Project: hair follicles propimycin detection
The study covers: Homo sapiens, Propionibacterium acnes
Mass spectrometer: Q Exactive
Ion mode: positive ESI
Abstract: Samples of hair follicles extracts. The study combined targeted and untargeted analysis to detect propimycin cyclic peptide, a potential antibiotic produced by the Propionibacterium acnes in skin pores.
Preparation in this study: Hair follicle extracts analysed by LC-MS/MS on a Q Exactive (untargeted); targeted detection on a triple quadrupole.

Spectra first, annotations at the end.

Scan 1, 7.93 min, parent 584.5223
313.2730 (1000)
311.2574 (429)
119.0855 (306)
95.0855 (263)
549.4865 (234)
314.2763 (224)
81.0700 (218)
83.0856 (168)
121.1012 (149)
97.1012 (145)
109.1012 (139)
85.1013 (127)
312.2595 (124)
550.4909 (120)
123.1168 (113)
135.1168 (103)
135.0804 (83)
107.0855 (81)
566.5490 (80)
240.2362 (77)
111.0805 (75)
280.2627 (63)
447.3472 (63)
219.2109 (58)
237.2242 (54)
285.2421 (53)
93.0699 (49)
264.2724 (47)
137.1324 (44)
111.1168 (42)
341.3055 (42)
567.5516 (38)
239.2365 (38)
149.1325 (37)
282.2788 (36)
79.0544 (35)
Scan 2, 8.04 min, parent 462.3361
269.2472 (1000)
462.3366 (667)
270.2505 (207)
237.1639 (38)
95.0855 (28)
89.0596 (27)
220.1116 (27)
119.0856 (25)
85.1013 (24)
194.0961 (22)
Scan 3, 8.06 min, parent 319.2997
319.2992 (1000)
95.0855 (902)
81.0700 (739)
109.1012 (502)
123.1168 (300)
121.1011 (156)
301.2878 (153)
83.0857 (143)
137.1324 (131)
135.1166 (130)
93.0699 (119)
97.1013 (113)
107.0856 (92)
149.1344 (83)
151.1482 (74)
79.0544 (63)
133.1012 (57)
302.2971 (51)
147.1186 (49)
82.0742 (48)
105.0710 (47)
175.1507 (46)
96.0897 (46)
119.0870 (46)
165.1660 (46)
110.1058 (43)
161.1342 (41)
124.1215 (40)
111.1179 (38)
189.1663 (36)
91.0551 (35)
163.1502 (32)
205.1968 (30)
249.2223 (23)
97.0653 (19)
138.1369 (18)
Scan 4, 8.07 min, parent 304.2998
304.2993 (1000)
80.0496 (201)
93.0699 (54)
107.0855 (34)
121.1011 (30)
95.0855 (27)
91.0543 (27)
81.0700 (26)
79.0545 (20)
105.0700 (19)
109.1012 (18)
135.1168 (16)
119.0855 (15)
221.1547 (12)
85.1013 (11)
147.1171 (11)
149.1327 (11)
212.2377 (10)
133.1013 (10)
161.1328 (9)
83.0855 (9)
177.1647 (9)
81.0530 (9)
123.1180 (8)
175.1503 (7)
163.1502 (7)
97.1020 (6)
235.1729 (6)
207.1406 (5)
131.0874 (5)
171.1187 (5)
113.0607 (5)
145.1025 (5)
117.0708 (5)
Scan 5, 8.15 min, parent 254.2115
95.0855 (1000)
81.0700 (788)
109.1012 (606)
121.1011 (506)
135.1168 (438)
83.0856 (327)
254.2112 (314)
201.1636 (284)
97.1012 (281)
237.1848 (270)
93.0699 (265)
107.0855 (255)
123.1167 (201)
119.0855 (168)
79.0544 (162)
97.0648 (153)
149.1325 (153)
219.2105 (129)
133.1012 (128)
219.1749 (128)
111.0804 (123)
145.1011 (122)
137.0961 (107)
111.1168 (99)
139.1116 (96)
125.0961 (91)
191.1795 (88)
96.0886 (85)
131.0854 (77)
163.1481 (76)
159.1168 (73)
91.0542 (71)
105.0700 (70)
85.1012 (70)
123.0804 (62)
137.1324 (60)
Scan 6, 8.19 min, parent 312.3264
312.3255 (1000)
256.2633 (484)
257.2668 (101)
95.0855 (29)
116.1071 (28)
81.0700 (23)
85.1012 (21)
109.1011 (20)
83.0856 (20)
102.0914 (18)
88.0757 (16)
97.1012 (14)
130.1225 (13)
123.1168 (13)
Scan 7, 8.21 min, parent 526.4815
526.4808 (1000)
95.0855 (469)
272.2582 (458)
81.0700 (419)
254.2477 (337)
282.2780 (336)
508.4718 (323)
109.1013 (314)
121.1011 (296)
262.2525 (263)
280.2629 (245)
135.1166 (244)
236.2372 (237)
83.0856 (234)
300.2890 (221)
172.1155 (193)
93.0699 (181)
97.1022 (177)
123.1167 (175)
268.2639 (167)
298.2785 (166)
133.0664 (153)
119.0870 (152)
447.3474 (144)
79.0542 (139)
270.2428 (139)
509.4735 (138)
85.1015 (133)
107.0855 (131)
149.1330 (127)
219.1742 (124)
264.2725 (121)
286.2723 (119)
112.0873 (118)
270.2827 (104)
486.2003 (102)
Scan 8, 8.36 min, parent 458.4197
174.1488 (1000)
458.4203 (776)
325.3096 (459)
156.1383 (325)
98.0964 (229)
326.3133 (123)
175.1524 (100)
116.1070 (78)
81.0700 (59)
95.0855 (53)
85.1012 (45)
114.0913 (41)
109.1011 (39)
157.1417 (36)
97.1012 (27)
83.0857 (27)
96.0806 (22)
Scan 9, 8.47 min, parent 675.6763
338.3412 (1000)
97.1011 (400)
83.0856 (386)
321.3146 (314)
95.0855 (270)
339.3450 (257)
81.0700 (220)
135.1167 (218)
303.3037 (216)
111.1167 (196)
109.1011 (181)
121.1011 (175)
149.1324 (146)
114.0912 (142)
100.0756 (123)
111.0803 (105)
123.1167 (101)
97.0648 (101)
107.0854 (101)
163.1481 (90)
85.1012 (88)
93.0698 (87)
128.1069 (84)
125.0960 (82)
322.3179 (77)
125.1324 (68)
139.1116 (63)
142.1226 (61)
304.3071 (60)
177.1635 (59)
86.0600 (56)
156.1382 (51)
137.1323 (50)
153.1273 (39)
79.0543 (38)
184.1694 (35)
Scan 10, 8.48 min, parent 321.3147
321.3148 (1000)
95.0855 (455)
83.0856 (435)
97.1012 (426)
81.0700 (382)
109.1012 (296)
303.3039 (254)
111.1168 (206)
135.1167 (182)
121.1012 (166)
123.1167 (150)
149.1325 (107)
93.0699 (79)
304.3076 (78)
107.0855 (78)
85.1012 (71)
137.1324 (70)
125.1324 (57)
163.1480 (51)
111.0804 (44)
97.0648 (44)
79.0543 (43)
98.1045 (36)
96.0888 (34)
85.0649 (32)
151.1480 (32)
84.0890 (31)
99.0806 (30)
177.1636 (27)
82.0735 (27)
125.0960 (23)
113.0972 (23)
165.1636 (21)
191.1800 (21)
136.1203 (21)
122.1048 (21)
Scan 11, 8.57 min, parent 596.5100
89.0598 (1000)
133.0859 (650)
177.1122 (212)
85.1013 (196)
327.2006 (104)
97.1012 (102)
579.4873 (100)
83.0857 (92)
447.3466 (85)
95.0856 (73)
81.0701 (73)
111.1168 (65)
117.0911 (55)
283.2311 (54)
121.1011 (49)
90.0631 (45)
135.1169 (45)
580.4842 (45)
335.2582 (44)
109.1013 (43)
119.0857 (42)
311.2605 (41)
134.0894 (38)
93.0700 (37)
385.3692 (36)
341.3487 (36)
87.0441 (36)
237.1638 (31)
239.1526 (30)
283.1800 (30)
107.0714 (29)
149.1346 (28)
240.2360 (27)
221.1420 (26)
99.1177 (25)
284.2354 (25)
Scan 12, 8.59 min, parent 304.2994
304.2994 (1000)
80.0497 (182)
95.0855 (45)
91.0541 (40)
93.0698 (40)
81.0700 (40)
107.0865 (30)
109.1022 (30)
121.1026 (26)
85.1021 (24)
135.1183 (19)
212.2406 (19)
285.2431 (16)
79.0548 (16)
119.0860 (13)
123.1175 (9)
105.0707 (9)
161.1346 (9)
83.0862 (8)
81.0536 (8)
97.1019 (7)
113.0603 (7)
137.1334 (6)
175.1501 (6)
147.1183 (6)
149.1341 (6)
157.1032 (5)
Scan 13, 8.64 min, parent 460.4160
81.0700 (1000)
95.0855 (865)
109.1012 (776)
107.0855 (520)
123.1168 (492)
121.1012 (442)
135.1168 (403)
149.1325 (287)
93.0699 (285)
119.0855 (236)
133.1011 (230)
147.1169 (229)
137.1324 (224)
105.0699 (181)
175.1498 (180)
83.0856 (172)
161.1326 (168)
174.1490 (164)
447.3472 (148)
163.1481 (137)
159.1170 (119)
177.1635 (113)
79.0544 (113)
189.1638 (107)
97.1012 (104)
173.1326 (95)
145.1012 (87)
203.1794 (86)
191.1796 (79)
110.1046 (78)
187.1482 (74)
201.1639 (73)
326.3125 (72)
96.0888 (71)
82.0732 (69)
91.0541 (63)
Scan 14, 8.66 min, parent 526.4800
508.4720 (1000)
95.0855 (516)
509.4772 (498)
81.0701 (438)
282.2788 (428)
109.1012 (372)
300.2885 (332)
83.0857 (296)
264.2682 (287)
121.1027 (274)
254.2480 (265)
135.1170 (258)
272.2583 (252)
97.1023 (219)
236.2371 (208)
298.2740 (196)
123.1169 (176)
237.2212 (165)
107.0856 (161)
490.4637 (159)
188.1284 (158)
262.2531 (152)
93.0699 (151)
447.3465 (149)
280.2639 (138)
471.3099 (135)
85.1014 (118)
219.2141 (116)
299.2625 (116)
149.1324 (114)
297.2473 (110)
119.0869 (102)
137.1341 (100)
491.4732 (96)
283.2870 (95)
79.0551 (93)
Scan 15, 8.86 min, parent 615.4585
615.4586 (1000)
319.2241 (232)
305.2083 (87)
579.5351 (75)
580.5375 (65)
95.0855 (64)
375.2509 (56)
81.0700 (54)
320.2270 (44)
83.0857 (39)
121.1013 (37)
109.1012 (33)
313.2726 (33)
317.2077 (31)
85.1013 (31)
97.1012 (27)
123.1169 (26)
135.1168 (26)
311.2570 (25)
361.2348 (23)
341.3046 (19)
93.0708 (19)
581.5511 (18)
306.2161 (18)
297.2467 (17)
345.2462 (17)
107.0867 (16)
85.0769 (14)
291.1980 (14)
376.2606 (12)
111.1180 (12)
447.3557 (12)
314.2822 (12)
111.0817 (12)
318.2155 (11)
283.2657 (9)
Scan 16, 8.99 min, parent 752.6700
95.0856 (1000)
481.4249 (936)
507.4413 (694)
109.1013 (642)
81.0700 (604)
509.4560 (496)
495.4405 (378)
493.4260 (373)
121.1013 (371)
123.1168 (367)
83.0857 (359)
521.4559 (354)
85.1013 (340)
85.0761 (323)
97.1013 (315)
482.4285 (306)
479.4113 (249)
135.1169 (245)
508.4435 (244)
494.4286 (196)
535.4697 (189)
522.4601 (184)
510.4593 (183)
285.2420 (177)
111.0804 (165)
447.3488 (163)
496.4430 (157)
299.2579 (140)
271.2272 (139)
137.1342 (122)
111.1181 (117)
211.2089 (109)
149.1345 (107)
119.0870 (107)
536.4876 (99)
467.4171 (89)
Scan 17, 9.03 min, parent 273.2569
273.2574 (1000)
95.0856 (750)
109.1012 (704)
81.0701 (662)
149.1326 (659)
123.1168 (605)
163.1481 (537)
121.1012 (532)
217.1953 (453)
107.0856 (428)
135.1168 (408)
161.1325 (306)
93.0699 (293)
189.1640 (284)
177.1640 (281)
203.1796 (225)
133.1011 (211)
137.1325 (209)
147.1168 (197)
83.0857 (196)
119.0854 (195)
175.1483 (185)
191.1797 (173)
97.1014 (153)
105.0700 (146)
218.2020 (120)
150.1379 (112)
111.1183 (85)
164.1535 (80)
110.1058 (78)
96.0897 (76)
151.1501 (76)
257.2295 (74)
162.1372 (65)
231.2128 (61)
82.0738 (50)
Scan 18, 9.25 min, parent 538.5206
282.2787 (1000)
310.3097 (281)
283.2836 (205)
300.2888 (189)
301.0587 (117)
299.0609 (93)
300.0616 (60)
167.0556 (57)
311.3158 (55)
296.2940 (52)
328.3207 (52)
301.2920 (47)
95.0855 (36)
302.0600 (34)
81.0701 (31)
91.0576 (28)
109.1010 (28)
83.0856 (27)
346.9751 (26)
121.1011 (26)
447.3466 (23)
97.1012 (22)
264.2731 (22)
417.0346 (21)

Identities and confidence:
1 (584.5223): diacylglycerol; DG 16:0_16:1; C35H66O5; [M+NH4]+.
Annotated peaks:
- 81.0700: C6H9+
- 83.0856: C6H11+
- 85.1013: C6H13+
- 93.0699: C7H9+
- 95.0855: C7H11+
- 97.1012: C7H13+
- 107.0855: C8H11+
- 109.1012: C8H13+
- 111.0805: C7H11O+
- 111.1168: C8H15+
- 119.0855: C9H11+
- 135.0804: C9H11O+
- 137.1324: C10H17+
- 219.2109: C16H27+
- 280.2627: C18H34NO+
- 285.2421: C17H33O3+
- 311.2574: C19H35O3+
- 313.2730: C19H37O3+
- 341.3055: C21H41O3+
- 549.4865: C35H65O4+
2 (462.3361): Composition C31H44NO2+; not identified further. Estimated probability 1.00.
Annotated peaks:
- 269.2472: C17H33O2+
- 462.3366: C31H44NO2+ (precursor)
Candidates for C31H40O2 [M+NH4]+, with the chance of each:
- Menaquinone-4, CC(C)=CCCC(C)=CCCC(C)=CCCC(C)=CCC1=C(C)C(=O)c2ccccc2C1=O, p=0.14
- not listed, p=0.86
3 (319.2997): Composition C22H39O+; not identified further. Likely class: Fatty Acyls.
Annotated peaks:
- 79.0544: C6H7+
- 81.0700: C6H9+
- 83.0857: C6H11+
- 93.0699: C7H9+
- 95.0855: C7H11+
- 97.1013: C7H13+
- 107.0856: C8H11+
- 109.1012: C8H13+
- 133.1012: C10H13+
- 137.1324: C10H17+
- 151.1482: C11H19+
- 301.2878: C22H37+
- 319.2992: C22H39O+ (precursor)
4 (304.2998): Composition C21H38N+; not identified further.
Annotated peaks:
- 79.0545: C6H7+
- 80.0496: C5H6N+
- 81.0700: C6H9+
- 83.0855: C6H11+
- 85.1013: C6H13+
- 91.0543: C7H7+
- 93.0699: C7H9+
- 95.0855: C7H11+
- 105.0700: C8H9+
- 107.0855: C8H11+
- 109.1012: C8H13+
- 119.0855: C9H11+
- 133.1013: C10H13+
- 147.1171: C11H15+
- 149.1327: C11H17+
- 161.1328: C12H17+
- 177.1647: C13H21+
- 212.2377: C14H30N+
- 304.2993: C21H38N+ (precursor)
5 (254.2115): Composition C15H28NO2+; not identified further.
Annotated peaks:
- 79.0544: C6H7+
- 81.0700: C6H9+
- 83.0856: C6H11+
- 85.1012: C6H13+
- 91.0542: C7H7+
- 93.0699: C7H9+
- 95.0855: C7H11+
- 97.0648: C6H9O+
- 97.1012: C7H13+
- 105.0700: C8H9+
- 107.0855: C8H11+
- 109.1012: C8H13+
- 111.0804: C7H11O+
- 111.1168: C8H15+
- 119.0855: C9H11+
- 123.0804: C8H11O+
- 125.0961: C8H13O+
- 131.0854: C10H11+
- 133.1012: C10H13+
- 137.0961: C9H13O+
- 137.1324: C10H17+
- 139.1116: C9H15O+
- 149.1325: C11H17+
- 159.1168: C12H15+
- 163.1481: C12H19+
- 191.1795: C14H23+
- 201.1636: C15H21+
- 219.1749: C15H23O+
- 237.1848: C15H25O2+
- 254.2112: C15H28NO2+ (precursor)
6 (312.3264): Composition C20H42NO+; not identified further. May be an in-source fragment. Estimated probability 1.00.
Annotated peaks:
- 81.0700: C6H9+
- 83.0856: C6H11+
- 85.1012: C6H13+
- 95.0855: C7H11+
- 109.1011: C8H13+
- 116.1071: C6H14NO+
- 256.2633: C16H34NO+
- 312.3255: C20H42NO+ (precursor)
7 (526.4815): Composition C32H64NO4+; not identified further.
Annotated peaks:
- 79.0542: C6H7+
- 81.0700: C6H9+
- 83.0856: C6H11+
- 85.1015: C6H13+
- 93.0699: C7H9+
- 95.0855: C7H11+
- 97.1022: C7H13+
- 107.0855: C8H11+
- 109.1013: C8H13+
- 149.1330: C11H17+
- 219.1742: C15H23O+
- 236.2372: C16H30N+
- 254.2477: C16H32NO+
- 262.2525: C18H32N+
- 268.2639: C17H34NO+
- 270.2428: C16H32NO2+
- 272.2582: C16H34NO2+
- 280.2629: C18H34NO+
- 282.2780: C18H36NO+
- 300.2890: C18H38NO2+
- 508.4718: C32H62NO3+
- 526.4808: C32H64NO4+ (precursor)
8 (458.4197): Composition C27H56NO4+; not identified further. Likely class: Fatty Acyls. Estimated probability 0.99.
Annotated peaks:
- 81.0700: C6H9+
- 85.1012: C6H13+
- 95.0855: C7H11+
- 98.0964: C6H12N+
- 114.0913: C6H12NO+
- 116.1070: C6H14NO+
- 156.1383: C9H18NO+
- 174.1488: C9H20NO2+
- 325.3096: C21H41O2+
- 458.4203: C27H56NO4+ (precursor)
9 (675.6763): Composition C44H87N2O2+; not identified further. Likely class: Fatty Acyls. Estimated probability 0.99.
Annotated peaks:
- 81.0700: C6H9+
- 83.0856: C6H11+
- 85.1012: C6H13+
- 86.0600: C4H8NO+
- 93.0698: C7H9+
- 95.0855: C7H11+
- 97.0648: C6H9O+
- 97.1011: C7H13+
- 100.0756: C5H10NO+
- 107.0854: C8H11+
- 109.1011: C8H13+
- 111.0803: C7H11O+
- 111.1167: C8H15+
- 114.0912: C6H12NO+
- 125.0960: C8H13O+
- 125.1324: C9H17+
- 128.1069: C7H14NO+
- 137.1323: C10H17+
- 139.1116: C9H15O+
- 142.1226: C8H16NO+
- 149.1324: C11H17+
- 156.1382: C9H18NO+
- 163.1481: C12H19+
- 177.1635: C13H21+
- 303.3037: C22H39+
- 321.3146: C22H41O+
- 338.3412: C22H44NO+
10 (321.3147): Composition C22H41O+; not identified further. Likely class: Fatty Acyls.
Annotated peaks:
- 79.0543: C6H7+
- 81.0700: C6H9+
- 83.0856: C6H11+
- 85.0649: C5H9O+
- 85.1012: C6H13+
- 93.0699: C7H9+
- 95.0855: C7H11+
- 97.0648: C6H9O+
- 97.1012: C7H13+
- 99.0806: C6H11O+
- 107.0855: C8H11+
- 109.1012: C8H13+
- 111.0804: C7H11O+
- 111.1168: C8H15+
- 125.0960: C8H13O+
- 125.1324: C9H17+
- 137.1324: C10H17+
- 149.1325: C11H17+
- 151.1480: C11H19+
- 163.1480: C12H19+
- 165.1636: C12H21+
- 177.1636: C13H21+
- 191.1800: C14H23+
- 303.3039: C22H39+
- 321.3148: C22H41O+ (precursor)
11 (596.5100): C32H70NO8+; most likely C32H66O8 as [M+NH4]+. No structure assigned.
Annotated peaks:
- 81.0701: C6H9+
- 83.0857: C6H11+
- 85.1013: C6H13+
- 95.0856: C7H11+
- 97.1012: C7H13+
- 109.1013: C8H13+
- 111.1168: C8H15+
- 117.0911: C6H13O2+
- 119.0857: C9H11+
- 327.2006: C14H31O8+
Candidates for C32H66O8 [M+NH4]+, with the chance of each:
- CCCCCCCCCCCCCCCCCCOCCOCCOCCOCCOCCOCCOCCO, p=0.47
- not listed, p=0.53
12 (304.2994): Composition C21H38N+; not identified further. Estimated probability 0.99.
Annotated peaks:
- 79.0548: C6H7+
- 80.0497: C5H6N+
- 81.0700: C6H9+
- 83.0862: C6H11+
- 85.1021: C6H13+
- 91.0541: C7H7+
- 93.0698: C7H9+
- 95.0855: C7H11+
- 97.1019: C7H13+
- 105.0707: C8H9+
- 107.0865: C8H11+
- 109.1022: C8H13+
- 119.0860: C9H11+
- 304.2994: C21H38N+ (precursor)
13 (460.4160): C30H54NO2+; most likely C30H50O2 as [M+NH4]+. No structure assigned. Likely class: Prenol lipids. Estimated probability 0.94.
Annotated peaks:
- 79.0544: C6H7+
- 81.0700: C6H9+
- 83.0856: C6H11+
- 91.0541: C7H7+
- 93.0699: C7H9+
- 95.0855: C7H11+
- 97.1012: C7H13+
- 105.0699: C8H9+
- 107.0855: C8H11+
- 109.1012: C8H13+
- 119.0855: C9H11+
- 133.1011: C10H13+
- 137.1324: C10H17+
- 145.1012: C11H13+
- 147.1169: C11H15+
- 149.1325: C11H17+
- 159.1170: C12H15+
- 161.1326: C12H17+
- 163.1481: C12H19+
- 173.1326: C13H17+
- 174.1490: C9H20NO2+
- 177.1635: C13H21+
- 187.1482: C14H19+
- 189.1638: C14H21+
- 191.1796: C14H23+
- 201.1639: C15H21+
- 203.1794: C15H23+
Candidates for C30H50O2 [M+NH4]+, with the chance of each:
- diepoxysqualene, CC(=CCCC=C(C)CCC=C(C)CCC1OC1(C)C)CCC=C(C)CCC1OC1(C)C, p=0.20
- CC(=CCCC=C(C)CCC1OC1(C)C)CCC=C(C)CCC=C(C)CCC1OC1(C)C, p=0.03
- not listed, p=0.77
14 (526.4800): Composition C32H64NO4+; not identified further.
Annotated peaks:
- 79.0551: C6H7+
- 81.0701: C6H9+
- 83.0857: C6H11+
- 85.1014: C6H13+
- 93.0699: C7H9+
- 95.0855: C7H11+
- 107.0856: C8H11+
- 109.1012: C8H13+
- 149.1324: C11H17+
- 188.1284: C9H18NO3+
- 236.2371: C16H30N+
- 237.2212: C16H29O+
- 254.2480: C16H32NO+
- 262.2531: C18H32N+
- 264.2682: C18H34N+
- 272.2583: C16H34NO2+
- 280.2639: C18H34NO+
- 282.2788: C18H36NO+
- 298.2740: C18H36NO2+
- 300.2885: C18H38NO2+
- 490.4637: C32H60NO2+
- 508.4720: C32H62NO3+
15 (615.4585): Composition C36H64NaO6+; not identified further. Estimated probability 0.92.
Annotated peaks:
- 81.0700: C6H9+
- 83.0857: C6H11+
- 85.1013: C6H13+
- 93.0708: C7H9+
- 95.0855: C7H11+
- 97.1012: C7H13+
- 109.1012: C8H13+
- 305.2083: C17H30NaO3+
- 313.2726: C19H37O3+
- 317.2077: C18H30NaO3+
- 319.2241: C18H32NaO3+
- 341.3046: C21H41O3+
- 361.2348: C20H34NaO4+
- 615.4586: C36H64NaO6+ (precursor)
16 (752.6700): C46H90NO6+; most likely C46H86O6 as [M+NH4]+. No structure assigned.
Annotated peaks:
- 81.0700: C6H9+
- 83.0857: C6H11+
- 85.1013: C6H13+
- 95.0856: C7H11+
- 97.1013: C7H13+
- 109.1013: C8H13+
- 111.0804: C7H11O+
- 271.2272: C16H31O3+
- 285.2420: C17H33O3+
- 299.2579: C18H35O3+
- 479.4113: C30H55O4+
- 481.4249: C30H57O4+
- 493.4260: C31H57O4+
- 495.4405: C31H59O4+
- 507.4413: C32H59O4+
- 509.4560: C32H61O4+
- 521.4559: C33H61O4+
- 535.4697: C34H63O4+
17 (273.2569): Composition C20H33+; not identified further. Estimated probability 1.00.
Annotated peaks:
- 81.0701: C6H9+
- 83.0857: C6H11+
- 93.0699: C7H9+
- 95.0856: C7H11+
- 97.1014: C7H13+
- 105.0700: C8H9+
- 107.0856: C8H11+
- 109.1012: C8H13+
- 119.0854: C9H11+
- 133.1011: C10H13+
- 137.1325: C10H17+
- 147.1168: C11H15+
- 149.1326: C11H17+
- 161.1325: C12H17+
- 163.1481: C12H19+
- 175.1483: C13H19+
- 177.1640: C13H21+
- 189.1640: C14H21+
- 191.1797: C14H23+
- 203.1796: C15H23+
- 217.1953: C16H25+
- 218.2020: C16H26+•
- 273.2574: C20H33+ (precursor)
18 (538.5206): C34H68NO3+; most likely C34H67NO3 as [M+H]+. No structure assigned. Estimated probability 0.91.
Annotated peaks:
- 282.2787: C18H36NO+
- 296.2940: C19H38NO+
- 300.2888: C18H38NO2+
- 310.3097: C20H40NO+
- 328.3207: C20H42NO2+
Candidates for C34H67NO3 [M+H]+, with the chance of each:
- 2-(hexadecanoylamino)ethyl hexadecanoate, CCCCCCCCCCCCCCCC(=O)NCCOC(=O)CCCCCCCCCCCCCCC, p=0.24
- N-hexadecanoyl-N-(2-hydroxyethyl)hexadecanamide, CCCCCCCCCCCCCCCC(=O)N(CCO)C(=O)CCCCCCCCCCCCCCC, p=0.06
- not listed, p=0.70
